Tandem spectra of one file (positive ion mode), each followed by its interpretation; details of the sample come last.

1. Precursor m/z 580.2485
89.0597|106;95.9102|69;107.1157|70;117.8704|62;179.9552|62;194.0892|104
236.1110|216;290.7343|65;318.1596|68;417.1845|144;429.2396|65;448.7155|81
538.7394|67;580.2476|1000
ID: Ion C26H35N7NaO7+, likely [M+Na]+ of C26H35N7O7; structure open. Class: Polypeptides. This ion alone may not settle the call. Confidence 0.93. RT 10.9 min. Energy setting: 35.
Fragment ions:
  194.0892 = C7H13N3NaO2+
  318.1596 = C20H20N3O+
  417.1845 = C17H26N6NaO5+
  580.2476 = C26H35N7NaO7+ (precursor)

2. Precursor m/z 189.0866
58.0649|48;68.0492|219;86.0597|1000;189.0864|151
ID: Ion C7H13N2O4+, likely [M+H]+ of C7H12N2O4; structure open. Class: Carboxylic acids and derivatives. Confidence 1.00. RT 10.5 min. Energy setting: 35.
Possible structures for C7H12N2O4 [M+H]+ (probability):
  O=C(O)CNC(=O)C1CC(O)CN1, p=0.46
  none of these, p=0.54
Fragment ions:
  58.0649 = C3H8N+
  68.0492 = C4H6N+
  86.0597 = C4H8NO+
  189.0864 = C7H13N2O4+ (precursor)

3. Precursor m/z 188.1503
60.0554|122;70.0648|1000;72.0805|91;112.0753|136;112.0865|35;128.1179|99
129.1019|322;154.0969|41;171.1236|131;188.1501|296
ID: Composition C7H18N5O+; not identified further. Class: Carboxylic acids and derivatives. Confidence 1.00. RT 11.2 min. Energy setting: 35.
Fragment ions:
  70.0648 = C4H8N+
  72.0805 = C4H10N+
  128.1179 = C6H14N3+ (CH4N2O lost)
  129.1019 = C6H13N2O+ (CH5N3 lost)
  171.1236 = C7H15N4O+ (NH3 lost)
  188.1501 = C7H18N5O+ (precursor)

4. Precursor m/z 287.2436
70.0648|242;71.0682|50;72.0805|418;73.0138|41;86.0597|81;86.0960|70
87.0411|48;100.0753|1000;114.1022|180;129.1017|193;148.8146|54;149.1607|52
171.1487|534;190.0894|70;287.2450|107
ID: Ion C14H31N4O2+, likely [M+H]+ of C14H30N4O2; structure open. Confidence 0.95. RT 10.4 min. Energy setting: 35.
Possible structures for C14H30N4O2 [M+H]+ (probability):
  N1,N12-Diacetylspermine, CC(=O)NCCCNCCCCNCCCNC(C)=O, p=0.41
  CC(=O)N(CCCN)CCCCN(CCCN)C(C)=O, p=0.04
  none of these, p=0.55
Fragment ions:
  70.0648 = C4H8N+
  72.0805 = C4H10N+
  86.0597 = C4H8NO+
  86.0960 = C5H12N+
  100.0753 = C5H10NO+
  114.1022 = C5H12N3+
  129.1017 = C6H13N2O+
  171.1487 = C9H19N2O+
  287.2450 = C14H31N4O2+ (precursor)

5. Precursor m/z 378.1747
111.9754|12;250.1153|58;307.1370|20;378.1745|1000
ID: Ion C15H25N5NaO5+, likely [M+Na]+ of C15H25N5O5; structure open. Class: Polypeptides. This ion alone may not settle the call. Confidence 0.90. RT 10.5 min. Energy setting: 35.
Fragment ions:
  250.1153 = C10H17N3NaO3+
  307.1370 = C12H20N4NaO4+ (C3H5NO lost)
  378.1745 = C15H25N5NaO5+ (precursor)

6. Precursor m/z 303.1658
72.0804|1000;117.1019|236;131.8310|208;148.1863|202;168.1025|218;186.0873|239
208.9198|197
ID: Composition C12H23N4O5+; not identified further. This ion alone may not settle the call. Confidence 0.96. RT 10.4 min. Energy setting: 35.
Fragment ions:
  72.0804 = C4H10N+
  117.1019 = C5H13N2O+
  186.0873 = C7H12N3O3+

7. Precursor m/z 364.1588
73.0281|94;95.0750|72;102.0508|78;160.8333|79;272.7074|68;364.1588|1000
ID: No annotation. RT 10.7 min. Energy setting: 35.

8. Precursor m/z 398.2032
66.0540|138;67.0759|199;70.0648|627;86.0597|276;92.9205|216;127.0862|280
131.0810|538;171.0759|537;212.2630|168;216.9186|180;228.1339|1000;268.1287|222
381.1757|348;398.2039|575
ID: Ion C17H28N5O6+, likely [M+H]+ of C17H27N5O6; structure open. Class: Carboxylic acids and derivatives. Confidence 0.93. RT 10.7 min. Energy setting: 35.
Fragment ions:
  70.0648 = C4H8N+
  86.0597 = C4H8NO+
  127.0862 = C6H11N2O+
  131.0810 = C5H11N2O2+
  171.0759 = C7H11N2O3+
  228.1339 = C10H18N3O3+
  268.1287 = C12H18N3O4+
  381.1757 = C17H25N4O6+ (NH3 lost)
  398.2039 = C17H28N5O6+ (precursor)

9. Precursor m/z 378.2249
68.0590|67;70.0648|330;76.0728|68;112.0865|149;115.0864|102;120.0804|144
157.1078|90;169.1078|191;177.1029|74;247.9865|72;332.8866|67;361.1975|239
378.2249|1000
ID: Ion C17H28N7O3+, likely [M+H]+ of C17H27N7O3; structure open. Confidence 0.91. RT 10.6 min. Energy setting: 35.
Possible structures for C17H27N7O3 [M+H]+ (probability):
  N=C(N)NCCCC(N)C(=O)NCC(=O)NC(Cc1ccccc1)C(N)=O (in silico), p=0.14
  none of these, p=0.86
Fragment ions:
  70.0648 = C4H8N+
  112.0865 = C5H10N3+
  115.0864 = C5H11N2O+
  120.0804 = C8H10N+
  157.1078 = C6H13N4O+
  169.1078 = C7H13N4O+
  361.1975 = C17H25N6O3+ (NH3 lost)
  378.2249 = C17H28N7O3+ (precursor)

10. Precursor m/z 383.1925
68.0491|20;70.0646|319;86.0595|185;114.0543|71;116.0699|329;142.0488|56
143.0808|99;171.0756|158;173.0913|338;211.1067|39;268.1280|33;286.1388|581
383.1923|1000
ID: Ion C17H27N4O6+, likely [M+H]+ of C17H26N4O6; structure open. Confidence 0.96. RT 10.4 min. Energy setting: 35.
Possible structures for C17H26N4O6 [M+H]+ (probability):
  O=C(O)C1CCCN1C(=O)CNC(=O)C1CC(O)CN1C(=O)C1CCCN1 (in silico), p=0.20
  none of these, p=0.80
Fragment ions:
  70.0646 = C4H8N+
  86.0595 = C4H8NO+
  114.0543 = C5H8NO2+
  116.0699 = C5H10NO2+
  142.0488 = C6H8NO3+
  143.0808 = C6H11N2O2+
  171.0756 = C7H11N2O3+
  173.0913 = C7H13N2O3+
  211.1067 = C10H15N2O3+
  268.1280 = C12H18N3O4+
  286.1388 = C12H20N3O5+ (C5H7NO lost)
  383.1923 = C17H27N4O6+ (precursor)

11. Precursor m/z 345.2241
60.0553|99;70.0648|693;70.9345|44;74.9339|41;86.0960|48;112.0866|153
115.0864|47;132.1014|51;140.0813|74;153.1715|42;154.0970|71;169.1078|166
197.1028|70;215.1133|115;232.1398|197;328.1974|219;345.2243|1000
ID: Ion C14H29N6O4+, likely [M+H]+ of C14H28N6O4; structure open. Confidence 0.97. RT 10.8 min. Energy setting: 35.
Fragment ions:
  70.0648 = C4H8N+
  86.0960 = C5H12N+
  112.0866 = C5H10N3+
  115.0864 = C5H11N2O+
  132.1014 = C6H14NO2+
  140.0813 = C6H10N3O+
  154.0970 = C7H12N3O+
  169.1078 = C7H13N4O+
  197.1028 = C8H13N4O2+
  215.1133 = C8H15N4O3+
  232.1398 = C8H18N5O3+
  328.1974 = C14H26N5O4+ (NH3 lost)
  345.2243 = C14H29N6O4+ (precursor)

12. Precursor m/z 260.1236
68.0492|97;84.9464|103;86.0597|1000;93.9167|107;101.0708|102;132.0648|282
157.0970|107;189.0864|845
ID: Ion C10H18N3O5+, likely [M+H]+ of C10H17N3O5; structure open. Class: Carboxylic acids and derivatives. Confidence 0.85. RT 10.9 min. Energy setting: 35.
Fragment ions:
  68.0492 = C4H6N+
  86.0597 = C4H8NO+
  101.0708 = C4H9N2O+
  132.0648 = C5H10NO3+
  157.0970 = C7H13N2O2+
  189.0864 = C7H13N2O4+ (C3H5NO lost)

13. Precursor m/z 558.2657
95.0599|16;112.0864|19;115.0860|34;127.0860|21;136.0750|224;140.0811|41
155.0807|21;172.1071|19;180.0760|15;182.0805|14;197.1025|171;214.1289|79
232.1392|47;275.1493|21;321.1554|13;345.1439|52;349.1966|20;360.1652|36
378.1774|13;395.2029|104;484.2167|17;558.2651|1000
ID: Ion C26H36N7O7+, likely [M+H]+ of C26H35N7O7; structure open. Class: Polypeptides. Confidence 0.98. RT 10.9 min. Energy setting: 35.
Possible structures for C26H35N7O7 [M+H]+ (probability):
  N=C(N)NCCCC(NC(=O)CN)C(=O)NC(Cc1ccc(O)cc1)C(=O)NC(Cc1ccc(O)cc1)C(=O)O (in silico), p=0.13
  none of these, p=0.87
Fragment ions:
  95.0599 = C5H7N2+
  112.0864 = C5H10N3+
  115.0860 = C5H11N2O+
  127.0860 = C6H11N2O+
  136.0750 = C8H10NO+
  140.0811 = C6H10N3O+
  155.0807 = C7H11N2O2+
  172.1071 = C7H14N3O2+
  180.0760 = C8H10N3O2+
  182.0805 = C9H12NO3+
  197.1025 = C8H13N4O2+
  214.1289 = C8H16N5O2+
  232.1392 = C8H18N5O3+
  275.1493 = C14H19N4O2+
  321.1554 = C15H21N4O4+
  345.1439 = C18H21N2O5+
  360.1652 = C17H22N5O4+
  395.2029 = C17H27N6O5+
  484.2167 = C24H30N5O6+ (C2H6N2O lost)
  558.2651 = C26H36N7O7+ (precursor)

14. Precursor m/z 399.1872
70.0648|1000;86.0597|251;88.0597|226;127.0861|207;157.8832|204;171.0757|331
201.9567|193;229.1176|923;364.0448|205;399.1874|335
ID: Ion C17H27N4O7+, likely [M+H]+ of C17H26N4O7; structure open. Confidence 0.94. RT 10.8 min. Energy setting: 35.
Fragment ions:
  70.0648 = C4H8N+
  86.0597 = C4H8NO+
  127.0861 = C6H11N2O+
  171.0757 = C7H11N2O3+
  229.1176 = C10H17N2O4+
  399.1874 = C17H27N4O7+ (precursor)

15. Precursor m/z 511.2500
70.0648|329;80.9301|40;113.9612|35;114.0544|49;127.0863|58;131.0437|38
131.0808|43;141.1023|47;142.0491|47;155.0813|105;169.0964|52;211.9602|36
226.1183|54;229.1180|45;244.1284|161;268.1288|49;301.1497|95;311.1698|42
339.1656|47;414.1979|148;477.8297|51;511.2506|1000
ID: Ion C22H35N6O8+, likely [M+H]+ of C22H34N6O8; structure open. Class: Polypeptides. Confidence 0.94. RT 10.4 min. Energy setting: 35.
Possible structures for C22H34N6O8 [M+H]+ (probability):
  CC(NC(=O)C1CCCN1C(=O)CNC(=O)C1CC(O)CN1C(=O)C1CCCN1)C(=O)NCC(=O)O (in silico), p=0.16
  none of these, p=0.84
Fragment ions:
  70.0648 = C4H8N+
  114.0544 = C5H8NO2+
  127.0863 = C6H11N2O+
  131.0437 = C4H7N2O3+
  131.0808 = C5H11N2O2+
  141.1023 = C7H13N2O+
  142.0491 = C6H8NO3+
  155.0813 = C7H11N2O2+
  169.0964 = C8H13N2O2+
  226.1183 = C10H16N3O3+
  244.1284 = C10H18N3O4+
  268.1288 = C12H18N3O4+
  301.1497 = C12H21N4O5+
  339.1656 = C15H23N4O5+
  511.2506 = C22H35N6O8+ (precursor)

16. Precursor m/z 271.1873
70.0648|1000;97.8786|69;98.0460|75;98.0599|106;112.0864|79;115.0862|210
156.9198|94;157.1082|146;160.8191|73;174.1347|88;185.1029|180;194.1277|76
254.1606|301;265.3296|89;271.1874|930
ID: Ion C11H23N6O2+, likely [M+H]+ of C11H22N6O2; structure open. Class: Carboxylic acids and derivatives. Confidence 0.94. RT 11.3 min. Energy setting: 35.
Possible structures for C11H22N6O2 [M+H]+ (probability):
  NC(N)=NCCCC(N)C(=O)NC(=O)C1CCCN1 (in silico), p=0.06
  N=C(N)NCCCC(NC(=O)C1CCCN1)C(N)=O (in silico), p=0.05
  none of these, p=0.89
Fragment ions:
  70.0648 = C4H8N+
  98.0599 = C5H8NO+
  112.0864 = C5H10N3+
  115.0862 = C5H11N2O+
  157.1082 = C6H13N4O+
  174.1347 = C6H16N5O+ (C5H7NO lost)
  185.1029 = C7H13N4O2+ (C4H10N2 lost)
  194.1277 = C10H16N3O+ (CH7N3O lost)
  254.1606 = C11H20N5O2+ (NH3 lost)
  271.1874 = C11H23N6O2+ (precursor)

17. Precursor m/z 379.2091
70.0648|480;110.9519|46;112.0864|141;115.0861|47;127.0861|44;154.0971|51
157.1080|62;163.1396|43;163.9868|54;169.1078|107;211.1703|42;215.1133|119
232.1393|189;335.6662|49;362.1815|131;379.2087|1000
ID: Ion C17H27N6O4+, likely [M+H]+ of C17H26N6O4; structure open. Class: Polypeptides. Confidence 0.98. RT 10.8 min. Energy setting: 35.
Possible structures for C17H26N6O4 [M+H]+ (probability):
  Arg-Gly-Phe, NC(N)=NCCCC(N)C(=O)NCC(=O)NC(Cc1ccccc1)C(=O)O, p=0.44
  none of these, p=0.56
Fragment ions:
  70.0648 = C4H8N+
  112.0864 = C5H10N3+
  115.0861 = C5H11N2O+
  127.0861 = C6H11N2O+
  154.0971 = C7H12N3O+
  157.1080 = C6H13N4O+
  169.1078 = C7H13N4O+
  215.1133 = C8H15N4O3+
  232.1393 = C8H18N5O3+
  362.1815 = C17H24N5O4+ (NH3 lost)
  379.2087 = C17H27N6O4+ (precursor)

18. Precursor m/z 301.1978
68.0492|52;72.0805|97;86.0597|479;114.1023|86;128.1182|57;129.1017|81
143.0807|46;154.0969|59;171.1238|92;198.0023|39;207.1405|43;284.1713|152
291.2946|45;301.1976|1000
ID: Ion C12H25N6O3+, likely [M+H]+ of C12H24N6O3; structure open. Class: Carboxylic acids and derivatives. Confidence 0.98. RT 11.3 min. Energy setting: 35.
Possible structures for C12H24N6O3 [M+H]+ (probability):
  N=C(N)NCCCCNC(=O)CNC(=O)C1CC(O)CN1 (in silico), p=0.19
  none of these, p=0.81
Fragment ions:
  68.0492 = C4H6N+
  72.0805 = C4H10N+
  86.0597 = C4H8NO+
  114.1023 = C5H12N3+
  128.1182 = C6H14N3+
  129.1017 = C6H13N2O+
  143.0807 = C6H11N2O2+
  154.0969 = C7H12N3O+
  171.1238 = C7H15N4O+
  284.1713 = C12H22N5O3+ (NH3 lost)
  301.1976 = C12H25N6O3+ (precursor)

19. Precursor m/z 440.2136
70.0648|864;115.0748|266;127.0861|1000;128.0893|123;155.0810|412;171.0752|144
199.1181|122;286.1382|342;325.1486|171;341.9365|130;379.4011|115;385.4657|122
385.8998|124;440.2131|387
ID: Ion C19H30N5O7+, likely [M+H]+ of C19H29N5O7; structure open. Confidence 0.95. RT 10.7 min. Energy setting: 35.
Possible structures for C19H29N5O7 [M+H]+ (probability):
  NCC(=O)N1CCCC1C(=O)N1CC(O)CC1C(=O)NCC(=O)N1CCCC1C(=O)O, p=0.48
  none of these, p=0.52
Fragment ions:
  70.0648 = C4H8N+
  115.0748 = C6H11O2+
  127.0861 = C6H11N2O+
  155.0810 = C7H11N2O2+
  171.0752 = C7H11N2O3+
  199.1181 = C8H15N4O2+
  286.1382 = C12H20N3O5+
  325.1486 = C14H21N4O5+
  440.2131 = C19H30N5O7+ (precursor)

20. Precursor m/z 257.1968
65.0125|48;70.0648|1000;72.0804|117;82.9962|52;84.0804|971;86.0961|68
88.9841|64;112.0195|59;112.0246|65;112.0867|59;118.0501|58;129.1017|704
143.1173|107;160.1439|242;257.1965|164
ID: Composition C12H25N4O2+; not identified further. Class: Carboxylic acids and derivatives. Confidence 1.00. RT 10.9 min. Energy setting: 35.
Fragment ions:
  65.0125 = C3HN2+
  70.0648 = C4H8N+
  72.0804 = C4H10N+
  84.0804 = C5H10N+
  86.0961 = C5H12N+
  112.0867 = C5H10N3+
  129.1017 = C6H13N2O+
  143.1173 = C7H15N2O+
  160.1439 = C7H18N3O+ (C5H7NO lost)
  257.1965 = C12H25N4O2+ (precursor)

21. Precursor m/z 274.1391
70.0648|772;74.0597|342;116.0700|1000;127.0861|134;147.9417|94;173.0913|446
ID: Ion C11H20N3O5+, likely [M+H]+ of C11H19N3O5; structure open. Confidence 0.99. RT 10.3 min. Energy setting: 35.
Possible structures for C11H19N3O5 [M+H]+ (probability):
  Thr-Gly-Pro, CC(O)C(N)C(=O)NCC(=O)N1CCCC1C(=O)O, p=0.35
  none of these, p=0.65
Fragment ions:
  70.0648 = C4H8N+
  74.0597 = C3H8NO+
  116.0700 = C5H10NO2+
  127.0861 = C6H11N2O+
  173.0913 = C7H13N2O3+

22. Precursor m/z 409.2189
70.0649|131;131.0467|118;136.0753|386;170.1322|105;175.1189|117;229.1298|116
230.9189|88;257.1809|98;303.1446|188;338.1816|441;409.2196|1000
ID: Ion C18H29N6O5+, likely [M+H]+ of C18H28N6O5; structure open. Class: Polypeptides. Confidence 0.97. RT 11.2 min. Energy setting: 35.
Possible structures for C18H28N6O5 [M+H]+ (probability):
  Tyr-Arg-Ala, CC(NC(=O)C(CCCN=C(N)N)NC(=O)C(N)Cc1ccc(O)cc1)C(=O)O, p=0.46
  none of these, p=0.54
Fragment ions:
  70.0649 = C4H8N+
  131.0467 = C7H5N3+•
  136.0753 = C8H10NO+
  175.1189 = C6H15N4O2+
  303.1446 = C15H19N4O3+
  338.1816 = C15H24N5O4+ (C3H5NO lost)
  409.2196 = C18H29N6O5+ (precursor)

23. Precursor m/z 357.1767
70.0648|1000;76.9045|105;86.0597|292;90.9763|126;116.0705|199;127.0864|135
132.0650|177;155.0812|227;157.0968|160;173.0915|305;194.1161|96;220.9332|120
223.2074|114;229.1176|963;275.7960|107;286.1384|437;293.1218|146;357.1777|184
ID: Ion C15H25N4O6+, likely [M+H]+ of C15H24N4O6; structure open. Class: Polypeptides. Confidence 0.96. RT 10.7 min. Energy setting: 35.
Possible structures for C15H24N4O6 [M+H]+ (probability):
  CC(N)C(=O)NCC(=O)N1CCCC1C(=O)N1CC(O)CC1C(=O)O (in silico), p=0.10
  none of these, p=0.90
Fragment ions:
  70.0648 = C4H8N+
  86.0597 = C4H8NO+
  116.0705 = C5H10NO2+
  127.0864 = C6H11N2O+
  132.0650 = C5H10NO3+
  155.0812 = C7H11N2O2+
  157.0968 = C7H13N2O2+
  173.0915 = C7H13N2O3+
  194.1161 = C11H16NO2+
  229.1176 = C10H17N2O4+
  286.1384 = C12H20N3O5+ (C3H5NO lost)
  357.1777 = C15H25N4O6+ (precursor)

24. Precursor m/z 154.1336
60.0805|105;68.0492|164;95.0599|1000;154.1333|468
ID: Composition C8H16N3+; not identified further. Possibly formed in the source. Confidence 1.00. RT 10.7 min. Energy setting: 35.
Fragment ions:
  60.0805 = C3H10N+ (C5H6N2 lost)
  68.0492 = C4H6N+ (C4H10N2 lost)
  95.0599 = C5H7N2+ (C3H9N lost)
  154.1333 = C8H16N3+ (precursor)

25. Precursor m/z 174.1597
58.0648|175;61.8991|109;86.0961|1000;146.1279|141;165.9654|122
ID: Ion C8H20N3O+, likely [M+H]+ of C8H19N3O; structure open. Confidence 0.91. RT 11.0 min. Energy setting: 35.
Fragment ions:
  58.0648 = C3H8N+
  86.0961 = C5H12N+ (C3H8N2O lost)
  146.1279 = C6H16N3O+ (C2H4 lost)

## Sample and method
Source: Homo sapiens
MS platform: Obitrap ID-X Tribrid
Run details: material: tibial bone; time: 790 days post-mortem; method: HILIC, positive ESI, metabolomics; decomposition stage: Skeletonised; clinical group: deceased body donor
Study: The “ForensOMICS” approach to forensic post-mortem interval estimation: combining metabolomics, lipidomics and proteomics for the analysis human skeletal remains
